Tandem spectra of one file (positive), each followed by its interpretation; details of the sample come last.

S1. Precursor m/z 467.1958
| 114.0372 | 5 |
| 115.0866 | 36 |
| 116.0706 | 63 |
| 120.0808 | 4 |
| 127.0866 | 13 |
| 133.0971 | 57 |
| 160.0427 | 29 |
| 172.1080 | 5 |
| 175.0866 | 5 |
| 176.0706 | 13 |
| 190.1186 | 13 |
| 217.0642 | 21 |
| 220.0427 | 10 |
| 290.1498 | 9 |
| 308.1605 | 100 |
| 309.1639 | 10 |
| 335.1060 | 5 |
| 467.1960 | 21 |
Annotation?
Likely formula C21H30N4O6S ([M+H]+, ion C21H31N4O6S+). Confidence 0.93. Observed at 144 s.
Candidates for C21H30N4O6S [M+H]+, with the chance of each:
CC1(C)SC(C(NC(=O)Cc2ccccc2)C(=O)NCCCC(N)C(=O)O)NC1C(=O)O (in silico): 0.22
none of these: 0.78
Peak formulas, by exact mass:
467.1960 C21H31N4O6S+ precursor
335.1060 C16H19N2O4S+
308.1605 C15H22N3O4+
290.1498 C15H20N3O3+
220.0427 C11H10NO2S+
190.1186 C7H16N3O3+
176.0706 C10H10NO2+
175.0866 C10H11N2O+
172.1080 C7H14N3O2+
160.0427 C6H10NO2S+
133.0971 C5H13N2O2+
127.0866 C6H11N2O+
120.0808 C8H10N+
116.0706 C5H10NO2+
115.0866 C5H11N2O+
114.0372 C5H8NS+

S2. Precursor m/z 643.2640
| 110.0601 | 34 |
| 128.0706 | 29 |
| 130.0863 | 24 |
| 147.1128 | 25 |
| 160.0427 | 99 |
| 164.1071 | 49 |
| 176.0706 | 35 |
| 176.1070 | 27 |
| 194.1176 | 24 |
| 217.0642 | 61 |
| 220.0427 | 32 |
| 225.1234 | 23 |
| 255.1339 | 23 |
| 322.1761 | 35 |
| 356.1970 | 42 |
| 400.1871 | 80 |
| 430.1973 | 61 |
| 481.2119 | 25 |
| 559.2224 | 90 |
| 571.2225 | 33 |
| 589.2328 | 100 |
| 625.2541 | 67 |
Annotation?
Best formula C33H39FN2O10 as [M+H]+; not identified further. Observed at 146 s.
Peak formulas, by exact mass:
625.2541 C33H38FN2O9+ (H2O lost)
589.2328 C33H34FN2O7+ (3 H2O lost)
571.2225 C33H32FN2O6+ (H8O4 lost)
559.2224 C32H32FN2O6+ (CH8O4 lost)
430.1973 C31H25FN+
400.1871 C23H28O6+•
356.1970 C22H28O4+•
322.1761 C18H26O5+•
225.1234 C11H17N2O3+
217.0642 C16H9O+
194.1176 C11H16NO2+
176.1070 C11H14NO+
176.0706 C10H10NO2+
164.1071 C10H14NO+
160.0427 C9H5FN2+•
147.1128 C6H15N2O2+
130.0863 C6H12NO2+
128.0706 C6H10NO2+
110.0601 C6H8NO+

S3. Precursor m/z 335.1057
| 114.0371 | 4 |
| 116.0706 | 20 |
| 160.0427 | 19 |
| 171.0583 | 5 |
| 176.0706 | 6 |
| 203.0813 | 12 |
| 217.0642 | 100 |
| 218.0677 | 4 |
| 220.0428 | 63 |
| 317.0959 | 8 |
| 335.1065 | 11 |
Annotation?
Putatively Penicillin G (C16H18N2O4S, [M+H]+): CC1(C)SC2C(NC(=O)Cc3ccccc3)C(=O)N2C1C(=O)O A positional isomer or stereoisomer could give the same spectrum. Observed at 146 s.
Peak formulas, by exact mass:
335.1065 C16H19N2O4S+ precursor
317.0959 C16H17N2O3S+ (H2O lost)
220.0428 C11H10NO2S+
217.0642 C8H13N2O3S+
203.0813 C11H11N2O2+
176.0706 C10H10NO2+
171.0583 C7H11N2OS+
160.0427 C6H10NO2S+
116.0706 C5H10NO2+
114.0371 C5H8NS+

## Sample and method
Organism: Mus musculus
Mass spectrometer: Q Exactive
Method: Q Exactive, C18 reverse phase, ESI positive, data-dependent MS/MS
Extract: methanol-water (1:1), C18 fractions
Material: primary neuronal culture
Study: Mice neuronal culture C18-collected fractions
